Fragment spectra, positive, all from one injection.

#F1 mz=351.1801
59.049|13 "C3H7O+"
69.070|13 "C5H9+"
149.023|100 "C8H5O3+"
150.027|7
167.034|2
207.065|27 "C11H11O4+"
208.069|3
217.086|33 "C13H13O3+"
218.089|4
235.097|3
275.128|5 "C16H19O4+ loss of C3H8O2"
351.180|13 "C19H27O6+ precursor"
Best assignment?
Ion formula probably C19H27O6+. Class: Benzene and substituted derivatives. Estimated probability 0.89. Elutes at 795 s.

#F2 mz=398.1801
69.070|6 "C5H9+"
73.064|8 "C4H9O+"
75.044|7 "C3H7O2+"
87.080|6 "C5H11O+"
97.064|27 "C6H9O+"
101.059|8 "C5H9O2+"
103.075|4
115.075|100 "C6H11O2+"
117.091|8 "C6H13O2+"
149.023|21 "C8H5O3+"
189.053|5
211.197|5
249.075|19 "C13H13O5+"
267.085|12 "C13H15O6+"
281.101|32 "C14H17O6+"
307.117|17 "C16H19O6+ loss of C3H9NO2"
What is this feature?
Likely formula C19H24O8 ([M+NH4]+, ion C19H28NO8+). Estimated probability 0.94. Elutes at 824 s.

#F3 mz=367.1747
57.033|6 "C3H5O+"
59.049|37 "C3H7O+"
69.069|8 "C5H9+"
75.044|15 "C3H7O2+"
87.079|6 "C5H11O+"
97.064|45 "C6H9O+"
115.075|100 "C6H11O2+"
117.091|14 "C6H13O2+"
121.100|4 "C9H13+"
149.023|46 "C8H5O3+"
157.100|6 "C12H13+"
167.033|6 "C8H7O4+"
189.054|7 "C11H9O3+"
193.048|6
207.063|4
253.107|46 "C13H17O5+"
281.099|8
293.138|14 "C16H21O5+ loss of C3H6O2"
Which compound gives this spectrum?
Ion formula probably C19H27O7+. Estimated probability 0.90. Elutes at 831 s.

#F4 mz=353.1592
59.049|3
73.064|3
95.049|3
121.101|3
145.101|3
149.023|95 "C8H5O3+"
159.117|4
167.034|23 "C8H7O4+"
185.044|4
217.085|3
221.081|4
225.074|12
235.097|5 "C13H15O4+"
249.076|23 "C13H13O5+"
253.107|100 "C13H17O5+"
259.012|3
267.086|14 "C13H15O6+ loss of C5H10O"
296.063|3
Best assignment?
Likely formula C18H24O7 ([M+H]+, ion C18H25O7+). Estimated probability 0.91. Elutes at 833 s.

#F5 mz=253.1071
69.070|8 "C5H9+"
79.054|21 "C6H7+"
87.080|2
105.033|4 "C7H5O+"
123.044|6 "C7H7O2+"
149.023|100 "C8H5O3+"
167.034|95 "C8H7O4+ loss of C5H10O"
185.044|14 "C8H9O5+ loss of C5H8"
208.096|3
210.076|33
211.079|67
Best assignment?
Likely formula C13H16O5 ([M+H]+, ion C13H17O5+). Class: Benzene and substituted derivatives. Estimated probability 0.99. Elutes at 836 s.
Chance of each structure for C13H16O5 [M+H]+: 4-(5-hydroxypentoxycarbonyl)benzoic acid, O=C(O)c1ccc(C(=O)OCCCCCO)cc1, p=19%; something else, p=81%

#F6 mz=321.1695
69.070|17 "C5H9+"
149.023|51 "C8H5O3+"
151.075|8 "C9H11O2+"
167.034|23 "C8H7O4+"
185.045|2
207.138|5 "C13H19O2+"
217.086|53 "C13H13O3+"
235.096|5 "C13H15O4+ loss of C5H10O"
253.107|100 "C13H17O5+ loss of C5H8"
321.169|19 "C18H25O5+ precursor"
Annotation?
Ion formula probably C18H25O5+. Estimated probability 0.89. Elutes at 837 s.

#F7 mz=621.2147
139.000|12 "C4H4NaO4+"
149.023|10 "C8H5O3+"
157.083|15 "C6H14NaO3+"
227.053|8 "C8H12NaO6+"
237.073|7 "C10H14NaO5+"
241.032|11 "C8H10NaO7+"
255.084|100 "C10H16NaO6+"
256.087|7
291.047|8 "C12H12NaO7+"
349.125|8 "C16H22NaO7+"
353.157|21 "C16H26NaO7+"
389.120|46 "C18H22NaO8+"
390.124|6
407.131|40 "C18H24NaO9+"
408.135|6
447.126|8 "C20H24NaO10+"
505.131|33 "C22H26NaO12+"
621.213|15 "C28H38NaO14+ precursor"
Annotation?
Likely formula C28H38O14 ([M+Na]+, ion C28H38NaO14+). Class: Carboxylic acids and derivatives. Estimated probability 0.93. Elutes at 844 s.

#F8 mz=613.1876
149.023|11 "C8H5O3+"
193.049|7 "C10H9O4+"
291.048|10 "C12H12NaO7+"
361.090|5 "C18H17O8+"
373.218|13
385.092|3 "C20H17O8+"
389.119|8 "C18H22NaO8+"
469.112|6 "C24H21O10+"
511.158|4 "C27H27O10+"
527.114|29 "C24H24NaO12+ loss of C5H10O"
528.119|9
541.168|10
555.182|59 "C27H32NaO11+ loss of C2H2O2"
556.183|17
613.188|100 "C29H34NaO13+ precursor"
Best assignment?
Likely formula C29H34O13 ([M+Na]+, ion C29H34NaO13+). Estimated probability 0.95. Elutes at 892 s.

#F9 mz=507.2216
69.070|9 "C5H9+"
143.034|5 "C6H7O4+"
149.023|39 "C8H5O3+"
167.033|3
189.054|4 "C11H9O3+"
193.049|100 "C10H9O4+"
199.075|2
207.065|8 "C11H11O4+"
217.086|19 "C13H13O3+"
235.097|2
253.107|28 "C13H17O5+"
255.086|12 "C12H15O6+"
261.112|18 "C15H17O4+"
279.122|52 "C15H19O5+"
323.149|4 "C17H23O6+"
Annotation?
Ion formula probably C26H35O10+. Estimated probability 0.75. Elutes at 906 s.

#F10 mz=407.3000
57.033|100 "C3H5O+"
58.036|4
59.049|51 "C3H7O+"
60.052|2
69.069|4
75.044|6 "C3H7O2+"
79.054|2
81.070|16 "C6H9+"
97.064|14 "C6H9O+"
99.080|24 "C6H11O+"
101.095|3
115.075|49 "C6H11O2+"
116.078|3
117.091|9 "C6H13O2+"
157.122|30 "C9H17O2+"
Annotation?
Ion formula C21H43O7+; adduct and structure open. Class: Organooxygen compounds. Estimated probability 0.99. Elutes at 922 s.

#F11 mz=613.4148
59.049|78 "C3H7O+"
85.064|4
103.075|17 "C5H11O2+"
117.091|8 "C6H13O2+"
131.070|100 "C6H11O3+"
149.023|22 "C8H5O3+"
189.054|7 "C11H9O3+"
193.048|6
207.065|11 "C11H11O4+"
277.068|3
305.097|4
323.148|10 "C17H23O6+"
403.168|4
Annotation?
Ion formula C30H61O12+; adduct and structure open. This ion alone may not settle the call. Estimated probability 0.97. Elutes at 940 s.

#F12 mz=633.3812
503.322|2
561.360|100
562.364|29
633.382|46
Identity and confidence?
Likely formula C30H58O12 ([M+Na]+, ion C30H58NaO12+). This ion alone may not settle the call. Estimated probability 0.91. Elutes at 973 s.

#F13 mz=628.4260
59.049|54 "C3H7O+"
85.065|3
97.064|4
103.075|19 "C5H11O2+"
115.075|12 "C6H11O2+"
117.091|6 "C6H13O2+"
131.070|100 "C6H11O3+"
132.073|3
149.023|16 "C8H5O3+"
189.055|2
193.049|5 "C10H9O4+"
207.065|3
217.085|2
363.141|8
364.144|3
511.156|3
512.159|2
What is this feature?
Likely formula C30H58O12 ([M+NH4]+, ion C30H62NO12+). Estimated probability 0.95. Elutes at 973 s.

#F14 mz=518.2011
69.069|9 "C5H9+"
138.091|31
149.023|100 "C8H5O3+"
217.085|20 "C13H13O3+"
235.096|34 "C13H15O4+"
249.074|8 "C13H13O5+"
267.085|6
335.149|12 "C18H23O6+"
383.113|31 "C21H19O7+"
401.123|26 "C21H21O8+"
Identity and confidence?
Ion formula C26H32NO10+; adduct and structure open. Class: Benzene and substituted derivatives. Estimated probability 0.96. Elutes at 1028 s.

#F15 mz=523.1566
149.023|13 "C8H5O3+"
171.005|5
189.054|3 "C11H9O3+"
193.049|3 "C10H9O4+"
207.065|3 "C11H11O4+"
217.085|4 "C13H13O3+"
235.097|5
257.079|8 "C13H14NaO4+"
423.105|11 "C21H20NaO8+"
523.156|100 "C26H28NaO10+ precursor"
Which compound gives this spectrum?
Likely formula C26H28O10 ([M+Na]+, ion C26H28NaO10+). Estimated probability 0.94. Elutes at 1028 s.

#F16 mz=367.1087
115.054|5 "C9H7+"
117.070|2 "C9H9+"
153.070|2 "C12H9+"
165.069|2 "C13H9+"
178.077|12 "C14H10+•"
183.080|2 "C13H11O+"
183.117|1 "C14H15+"
193.101|2 "C15H13+"
197.036|5 "C9H10O3P+"
211.111|6 "C15H15O+"
233.036|6 "C12H10O3P+"
251.046|5 "C12H12O4P+"
254.109|2 "C20H14+•"
273.067|12 "C15H14O3P+ loss of C6H6O"
291.078|4 "C15H16O4P+ loss of C6H4"
327.078|7 "C18H16O4P+ loss of C3H4"
339.078|8 "C19H16O4P+ loss of C2H4"
367.109|100 "C21H20O4P+ precursor"
What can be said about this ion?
Likely formula C21H19O4P ([M+H]+, ion C21H20O4P+). Estimated probability 0.94. Elutes at 1040 s.
Chance of each structure for C21H19O4P [M+H]+: diphenyl (4-prop-1-en-2-ylphenyl) phosphate, C=C(C)c1ccc(OP(=O)(Oc2ccccc2)Oc2ccccc2)cc1, p=8%; CC=Cc1ccc(OP(=O)(Oc2ccccc2)Oc2ccccc2)cc1 (in silico), p=4%; diphenyl (2-prop-2-enylphenyl) phosphate, C=CCc1ccccc1OP(=O)(Oc1ccccc1)Oc1ccccc1, p=3%; something else, p=85%

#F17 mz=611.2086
149.023|8 "C8H5O3+"
167.034|3 "C8H7O4+"
217.086|6 "C13H13O3+"
253.107|8 "C13H17O5+"
291.047|7 "C12H12NaO7+"
321.169|17 "C18H25O5+"
322.172|3
337.129|3
359.111|6 "C19H19O7+"
467.130|3 "C23H24NaO9+"
509.179|3 "C28H29O9+"
525.135|21 "C25H26NaO11+ loss of C5H10O"
526.139|6
539.186|3
553.203|40 "C28H34NaO10+ loss of C2H2O2"
554.207|12
593.197|3 "C30H34NaO11+ loss of H2O"
611.209|100 "C30H36NaO12+ precursor"
Annotation?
Likely formula C30H36O12 ([M+Na]+, ion C30H36NaO12+). Estimated probability 0.92. Elutes at 1048 s.

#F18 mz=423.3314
57.070|13 "C4H9+"
58.900|2
59.049|100 "C3H7O+"
71.085|5 "C5H11+"
85.101|8 "C6H13+"
89.059|12 "C4H9O2+"
95.085|3
103.038|2
109.100|2
115.112|7 "C7H15O+"
117.091|16 "C6H13O2+"
121.101|2
133.085|6 "C6H13O3+"
147.115|2
149.022|3
173.154|7 "C10H21O2+"
279.147|2
297.157|3
Which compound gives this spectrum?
Likely formula C22H46O7 ([M+H]+, ion C22H47O7+). Class: Organooxygen compounds. Estimated probability 0.94. Elutes at 1066 s.

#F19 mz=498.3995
57.070|9 "C4H9+"
59.049|100 "C3H7O+"
60.052|4
69.070|3
85.101|4 "C6H13+"
87.044|3
89.059|7 "C4H9O2+"
101.096|4
103.039|13 "C4H7O3+"
103.075|3
115.112|18 "C7H15O+"
117.091|23 "C6H13O2+"
133.085|4 "C6H13O3+"
149.023|34
173.154|19 "C10H21O2+"
189.054|7
207.065|7
217.086|5
Best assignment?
Likely formula C25H52O8 ([M+NH4]+, ion C25H56NO8+). Class: Organooxygen compounds. Estimated probability 0.91. Elutes at 1114 s.
Chance of each structure for C25H52O8 [M+NH4]+: CCCCOCC(C)OCC(C)OCC(C)OCC(C)OCC(C)OCC(C)OCC(C)O, p=25%; CCCCOC(C)COC(C)COC(C)COC(C)COC(C)COC(C)COC(C)CO, p=7%; something else, p=68%

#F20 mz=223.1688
121.101|1 "C9H13+"
123.116|1 "C9H15+"
135.117|1 "C10H15+ loss of C4H8O2"
139.112|1 "C9H15O+ loss of C5H8O"
167.106|2 "C10H15O2+ loss of C4H8"
203.049|1
217.065|1
223.169|100 "C14H23O2+ precursor"
Best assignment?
Ion formula C14H23O2+; adduct and structure open. Estimated probability 0.97. Elutes at 1119 s.

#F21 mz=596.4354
57.033|100 "C3H5O+"
58.037|6
59.049|24 "C3H7O+"
69.069|7 "C5H9+"
75.044|11 "C3H7O2+"
81.070|27 "C6H9+"
87.043|5 "C4H7O2+"
87.080|4
97.064|25 "C6H9O+"
99.080|35 "C6H11O+"
115.075|85 "C6H11O2+"
116.078|5
117.090|5 "C6H13O2+"
149.023|5 "C8H5O3+"
157.122|55 "C9H17O2+"
351.177|4
373.221|4
387.675|3
Best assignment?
Likely formula C30H58O10 ([M+NH4]+, ion C30H62NO10+). Class: Organooxygen compounds. Estimated probability 0.96. Elutes at 1136 s.
Chance of each structure for C30H58O10 [M+NH4]+: C=CCOCC(C)OCC(C)OCC(C)OCC(C)OCC(C)OCC(C)OCC(C)OCC(C)OCC1CO1 (in silico), p=18%; something else, p=82%

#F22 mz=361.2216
57.070|4 "C4H9+ (piece *CCCC)"
111.007|3 "C5H3O3+"
129.018|100 "C5H5O4+"
139.002|3
147.029|13
157.013|11 "C6H5O5+"
185.080|6 "C9H13O4+"
Annotation?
[M+H]+, C18H32O7, CCCCOC(=O)CC(O)(CC(=O)OCCCC)C(=O)OCCCC, Tributyl citrate [level 2]. Compound class: Organic acids and derivatives / Carboxylic acids and derivatives. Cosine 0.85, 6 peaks. Elutes at 1149 s.

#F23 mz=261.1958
149.107|10 "C9H13N2+"
162.078|4
177.102|100 "C10H13N2O+ loss of C6H12"
246.139|2
246.172|3
261.196|60 "C16H25N2O+ precursor"
Identity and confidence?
Ion formula C16H25N2O+; adduct and structure open. Estimated probability 0.98. Elutes at 1161 s.

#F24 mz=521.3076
141.015|1 "C4H6NaO4+"
155.067|1 "C6H12NaO3+"
169.047|1 "C6H10NaO4+"
183.098|1 "C8H16NaO3+"
185.042|2 "C6H10NaO5+"
199.094|1 "C8H16NaO4+"
229.068|1 "C8H14NaO6+"
246.071|1
257.099|1 "C10H18NaO6+"
273.094|1 "C10H18NaO7+"
301.125|1 "C12H22NaO7+"
395.166|1 "C18H28NaO8+"
435.198|4 "C21H32NaO8+ loss of C6H14"
436.201|1
463.302|10 "C25H44NaO6+ loss of C2H2O2"
464.306|3
521.307|100 "C27H46NaO8+ precursor"
Annotation?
Likely formula C27H46O8 ([M+Na]+, ion C27H46NaO8+). Class: Benzene and substituted derivatives. Estimated probability 0.99. Elutes at 1167 s.

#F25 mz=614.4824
57.070|8 "C4H9+"
59.049|100 "C3H7O+"
100.075|2
101.096|4 "C6H13O+"
115.112|15 "C7H15O+"
117.091|20 "C6H13O2+"
173.154|17 "C10H21O2+"
199.052|2
What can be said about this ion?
Likely formula C31H64O10 ([M+NH4]+, ion C31H68NO10+). Class: Organooxygen compounds. Estimated probability 0.94. Elutes at 1178 s.
Chance of each structure for C31H64O10 [M+NH4]+: CCCCOCC(C)OCC(C)OCC(C)OCC(C)OCC(C)OCC(C)OCC(C)OCC(C)OCC(C)O, p=46%; CCCCOC(C)COC(C)COC(C)COC(C)COC(C)COC(C)COC(C)COC(C)COC(C)CO, p=9%; something else, p=45%

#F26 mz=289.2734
57.070|49 "C4H9+"
71.085|100 "C5H11+"
85.101|77 "C6H13+"
89.059|46
95.085|20 "C7H11+"
107.069|29 "C4H11O3+"
107.085|24 "C8H11+"
109.100|19 "C8H13+"
121.100|18 "C9H13+"
123.116|20 "C9H15+"
135.116|22 "C10H15+"
147.116|19
149.131|24
173.131|18
243.209|18
271.169|22
271.205|39
271.239|27
Which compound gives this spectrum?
Likely formula C17H36O3 ([M+H]+, ion C17H37O3+). Estimated probability 0.93. Elutes at 1189 s.
Chance of each structure for C17H36O3 [M+H]+: 2-(2-tridecoxyethoxy)ethanol, CCCCCCCCCCCCCOCCOCCO, p=30%; 2-[2-(11-methyldodecoxy)ethoxy]ethanol, CC(C)CCCCCCCCCCOCCOCCO, p=4%; something else, p=66%

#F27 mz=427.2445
69.070|12 "C5H9+"
95.085|13 "C7H11+"
109.101|19 "C8H13+"
121.101|10 "C9H13+"
123.117|12 "C9H15+"
133.101|11 "C10H13+"
149.023|19 "C8H5O3+"
157.102|10
161.132|12 "C12H17+"
167.104|100 "C8H16NaO2+"
171.005|12
189.015|48 "C8H6NaO4+"
193.049|13 "C10H9O4+"
219.175|11
301.141|45 "C16H22NaO4+"
315.120|97 "C16H20NaO5+"
341.063|12
427.247|83 "C24H36NaO5+ precursor"
What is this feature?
Likely formula C24H36O5 ([M+Na]+, ion C24H36NaO5+). Class: Benzene and substituted derivatives. Estimated probability 0.91. Elutes at 1234 s.
Chance of each structure for C24H36O5 [M+Na]+: CCCCC(CC)COC(=O)c1ccccc1C(=O)OCC(CC)CCC(C)=O (in silico), p=8%; 2-O-octanoyl 1-O-octyl benzene-1,2-dicarboxylate, CCCCCCCCOC(=O)c1ccccc1C(=O)OC(=O)CCCCCCC, p=5%; something else, p=87%

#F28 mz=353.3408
59.049|5 "C3H7O+"
69.070|4 "C5H9+"
83.085|7 "C6H11+"
95.085|5 "C7H11+"
97.101|100 "C7H13+"
109.101|10 "C8H13+"
111.117|12 "C8H15+"
123.117|6 "C9H15+"
125.133|10 "C9H17+"
127.112|5 "C8H15O+"
137.133|5 "C10H17+"
141.127|19 "C9H17O+"
149.133|3
165.163|7 "C12H21+"
169.158|5 "C11H21O+"
223.205|11 "C15H27O+"
335.330|8 "C23H43O+ loss of H2O"
353.341|14 "C23H45O2+ precursor"
What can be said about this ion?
Ion formula C23H45O2+; adduct and structure open. Estimated probability 0.99. Elutes at 1263 s.

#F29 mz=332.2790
58.065|12 "C3H8N+"
69.070|5 "C5H9+"
71.049|3
72.081|6 "C4H10N+"
74.096|3
83.085|4
87.080|2
90.091|100 "C4H12NO+"
125.132|4
What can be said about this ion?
Ion formula probably C18H38NO4+. Estimated probability 0.87. Elutes at 1293 s.

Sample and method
Source given for the study: environmental samples
MS platform: Q Exactive
Preparation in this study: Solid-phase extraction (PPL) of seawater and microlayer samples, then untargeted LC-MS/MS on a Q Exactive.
Sample metadata: material: filter; setting: seaspray mesocosm; extract: solid-phase extraction (PPL)
Study: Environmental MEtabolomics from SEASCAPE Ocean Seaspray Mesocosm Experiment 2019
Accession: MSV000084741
